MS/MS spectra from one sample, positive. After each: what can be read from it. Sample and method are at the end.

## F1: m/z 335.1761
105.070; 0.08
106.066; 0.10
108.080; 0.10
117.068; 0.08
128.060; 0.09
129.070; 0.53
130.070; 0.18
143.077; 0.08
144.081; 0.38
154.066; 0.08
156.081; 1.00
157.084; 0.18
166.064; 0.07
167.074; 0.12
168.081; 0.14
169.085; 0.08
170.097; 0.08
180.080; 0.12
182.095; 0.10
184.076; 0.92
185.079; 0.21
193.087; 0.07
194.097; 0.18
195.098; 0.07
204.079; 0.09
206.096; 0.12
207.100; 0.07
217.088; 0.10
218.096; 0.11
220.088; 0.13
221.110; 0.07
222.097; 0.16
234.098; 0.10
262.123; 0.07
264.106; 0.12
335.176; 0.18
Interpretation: Formula C21H22N2O2, ion [M+H]+. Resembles strychnine (O=C1CC2OCC=C3CN4CCC56c7ccccc7N1C5C2C3CC46) but not peak for peak; possibly an isomer. (Strychnos alkaloids). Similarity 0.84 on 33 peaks.
Peaks:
- m/z 106.066 C7H8N+
- m/z 108.080 C7H10N+
- m/z 129.070 C10H9+
- m/z 144.081 C10H10N+ loss of C11H13NO2
- m/z 154.066 C11H8N+ loss of C10H15NO2
- m/z 156.081 C11H10N+ loss of C10H13NO2
- m/z 166.064 C12H8N+ loss of C9H15NO2
- m/z 168.081 C12H10N+ loss of C9H13NO2
- m/z 170.097 C12H12N+ loss of C9H11NO2
- m/z 180.080 C13H10N+ loss of C8H13NO2
- m/z 184.076 C12H10NO+ loss of C9H13NO
- m/z 194.097 C14H12N+ loss of C7H11NO2
- m/z 204.079 C15H10N+ loss of C6H13NO2
- m/z 206.096 C15H12N+ loss of C6H11NO2
- m/z 218.096 C16H12N+ loss of C5H11NO2
- m/z 335.176 C21H23N2O2+ (precursor)

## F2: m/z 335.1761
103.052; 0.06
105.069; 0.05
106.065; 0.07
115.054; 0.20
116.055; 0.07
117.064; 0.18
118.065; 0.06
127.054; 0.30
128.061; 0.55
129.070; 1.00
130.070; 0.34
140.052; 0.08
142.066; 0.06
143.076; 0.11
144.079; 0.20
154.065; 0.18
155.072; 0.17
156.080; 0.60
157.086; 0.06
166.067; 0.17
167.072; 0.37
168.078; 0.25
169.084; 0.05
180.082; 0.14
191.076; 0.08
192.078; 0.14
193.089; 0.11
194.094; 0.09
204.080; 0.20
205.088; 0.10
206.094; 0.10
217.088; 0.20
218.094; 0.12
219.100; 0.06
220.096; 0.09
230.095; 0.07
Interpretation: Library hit: strychnine; C21H22N2O2; [M+H]+; O1CC=C2CN3CCC45c6ccccc6N6C(=O)CC1C(C2CC34)C65. (Alkaloids and derivatives / Strychnos alkaloids).
Peaks:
- m/z 105.069 C8H9+
- m/z 106.065 C7H8N+
- m/z 115.054 C9H7+
- m/z 127.054 C10H7+
- m/z 129.070 C10H9+
- m/z 142.066 C10H8N+ loss of C11H15NO2
- m/z 154.065 C11H8N+ loss of C10H15NO2
- m/z 156.080 C11H10N+ loss of C10H13NO2
- m/z 204.080 C15H10N+ loss of C6H13NO2
- m/z 206.094 C15H12N+ loss of C6H11NO2
- m/z 230.095 C17H12N+ loss of C4H11NO2

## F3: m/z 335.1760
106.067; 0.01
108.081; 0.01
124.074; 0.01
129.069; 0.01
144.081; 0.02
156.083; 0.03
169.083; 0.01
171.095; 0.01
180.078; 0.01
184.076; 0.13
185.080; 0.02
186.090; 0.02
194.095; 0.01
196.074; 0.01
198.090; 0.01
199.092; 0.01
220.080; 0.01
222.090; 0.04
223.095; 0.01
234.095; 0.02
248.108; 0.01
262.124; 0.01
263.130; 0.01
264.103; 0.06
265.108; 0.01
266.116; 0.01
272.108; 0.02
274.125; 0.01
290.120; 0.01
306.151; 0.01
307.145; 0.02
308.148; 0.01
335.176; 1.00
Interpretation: Tentative: strychnine (C21H22N2O2, [M+H]+), O=C1CC2OCC=C3CN4CCC56c7ccccc7N1C5C2C3CC46, or a close isomer. Compound class: Alkaloids and derivatives / Strychnos alkaloids. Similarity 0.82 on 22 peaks.
Peaks:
- m/z 108.081 C7H10N+
- m/z 144.081 C10H10N+ loss of C11H13NO2
- m/z 184.076 C12H10NO+ loss of C9H13NO
- m/z 194.095 C14H12N+ loss of C7H11NO2
- m/z 196.074 C13H10NO+ loss of C8H13NO
- m/z 198.090 C13H12NO+ loss of C8H11NO
- m/z 222.090 C15H12NO+ loss of C6H11NO
- m/z 248.108 C17H14NO+ loss of C4H9NO
- m/z 262.124 C18H16NO+ loss of C3H7NO
- m/z 264.103 C17H14NO2+ loss of C4H9N
- m/z 266.116 C17H16NO2+ loss of C4H7N
- m/z 272.108 C19H14NO+ loss of C2H9NO
- m/z 274.125 C19H16NO+ loss of C2H7NO
- m/z 306.151 C20H20NO2+ loss of CH3N
- m/z 307.145 C19H19N2O2+ loss of C2H4
- m/z 335.176 C21H23N2O2+ (precursor)

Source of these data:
Study design: A reference library of tandem mass spectra of 172 purified monoterpene indole alkaloids was recorded on an LC-ESI-QTOF instrument. Each run is one pure compound, and the library is used for dereplication and molecular networking. There is no experimental group comparison.
Material: pure compound standard: Strychnine
Extract: methanol
Run type: standard
Method: LC-ESI-QTOF positive mode, C18, MS/MS 30/50/70 eV
Project: MetaboLights MTBLS142 - GNPS Collected tandem mass spectrometry data on monoterpene indole alkaloids from natural product chemistry research
